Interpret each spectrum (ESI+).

{"title": "S1", "pepmass": 456.2809, "z": "1+", "x": [201.1120, 245.1381, 89.0602, 202.1153, 421.2429, 133.0860, 289.1643, 183.1041, 83.0861, 111.0807, 99.0445, 333.1968, 422.2470, 87.0446], "y": [100, 14, 13, 13, 10, 9, 8, 6, 5, 5, 5, 3, 3, 3], "ion": ["C10H17O4+", "C12H21O5+", "C4H9O2+", "", "C20H37O9+ (loss of H2O + NH3)", "C6H13O3+", "", "", "C6H11+", "C7H11O+", "C5H7O2+", "", "", ""]}
Ion C20H42NO10+, likely [M+NH4]+ of C20H38O10; structure open. It comes off at 3.1 min.
Ranked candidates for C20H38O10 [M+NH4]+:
O=C(O)CCCCCCC(=O)OCCOCCOCCOCCOCCOCCO (in silico) 0.18
not listed 0.82

{"title": "S2", "pepmass": 452.1914, "z": "1+", "x": [255.1014, 213.0909, 256.1047, 214.0943, 85.0280, 89.0593, 133.0860, 103.0759, 97.0288, 145.0493, 273.1123, 127.0392, 99.0444], "y": [100, 41, 21, 7, 7, 6, 4, 3, 3, 3, 2, 2, 2], "ion": ["C16H15O3+", "C14H13O2+", "", "", "C4H5O2+", "C4H9O2+", "", "", "", "", "", "", ""]}
Ion formula probably C22H30NO9+. This ion alone may not settle the call. It comes off at 3.0 min.

{"title": "S3", "pepmass": 618.3698, "z": "1+", "x": [187.0964, 89.0602, 231.1225, 133.0860, 169.0859, 275.1487, 151.0388, 188.0998, 143.0702, 125.0600, 319.1752, 583.3326, 177.1122, 101.0612], "y": [100, 39, 34, 24, 23, 18, 11, 10, 9, 7, 7, 7, 7, 6], "ion": ["C9H15O4+", "C4H9O2+", "C11H19O5+", "C6H13O3+", "C9H13O3+", "C13H23O6+", "C8H7O3+", "", "C7H11O3+", "C7H9O2+", "C15H27O7+", "C27H51O13+ (loss of H2O + NH3)", "C8H17O4+", ""]}
Ion C27H56NO14+, likely [M+NH4]+ of C27H52O14; structure open. It comes off at 3.1 min.
Ranked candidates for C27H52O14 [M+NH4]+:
O=C(O)CCCCCC(=O)OCCOCCOCCOCCOCCOCCOCCOCCOCCOCCO (in silico) 0.16
not listed 0.84

{"title": "S4", "pepmass": 461.2353, "z": "1+", "x": [461.2353, 89.0602, 99.0445, 125.0962, 133.0860, 123.0807, 107.0860, 95.0506, 109.0650, 143.1068, 85.0654, 93.0712, 153.0910, 135.0804], "y": [100, 6, 4, 3, 3, 3, 3, 3, 2, 2, 2, 2, 2, 2], "ion": ["C20H38NaO10+ precursor", "C4H9O2+", "C5H7O2+", "C8H13O+", "C6H13O3+", "C8H11O+", "C8H11+", "", "C7H9O+", "C8H15O2+", "C5H9O+", "", "C9H13O2+", "C9H11O+"]}
Ion C20H38NaO10+, likely [M+Na]+ of C20H38O10; structure open. This ion alone may not settle the call. It comes off at 3.1 min.

{"title": "S5", "pepmass": 574.3445, "z": "1+", "x": [187.0964, 89.0602, 231.1225, 169.0858, 133.0860, 275.1488, 188.0998, 319.1749, 101.0601, 125.0598, 539.3067, 143.0703, 141.0910, 177.1123], "y": [100, 35, 32, 23, 23, 19, 12, 9, 9, 8, 8, 8, 6, 5], "ion": ["C9H15O4+", "C4H9O2+", "C11H19O5+", "C9H13O3+", "C6H13O3+", "C13H23O6+", "", "", "C5H9O2+", "C7H9O2+", "C25H47O12+ (loss of H2O + NH3)", "C7H11O3+", "C8H13O2+", "C8H17O4+"]}
Ion C25H52NO13+, likely [M+NH4]+ of C25H48O13; structure open. It comes off at 3.0 min.
Ranked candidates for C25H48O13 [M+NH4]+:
O=C(O)CCCCCC(=O)OCCOCCOCCOCCOCCOCCOCCOCCOCCO (in silico) 0.19
not listed 0.81

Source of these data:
Listed for the study as a whole: Homo sapiens, environmental samples
MS platform: Orbitrap (Q-Exactive)
Study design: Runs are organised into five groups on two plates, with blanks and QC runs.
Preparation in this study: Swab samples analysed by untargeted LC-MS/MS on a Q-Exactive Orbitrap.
Material: swab
Accession: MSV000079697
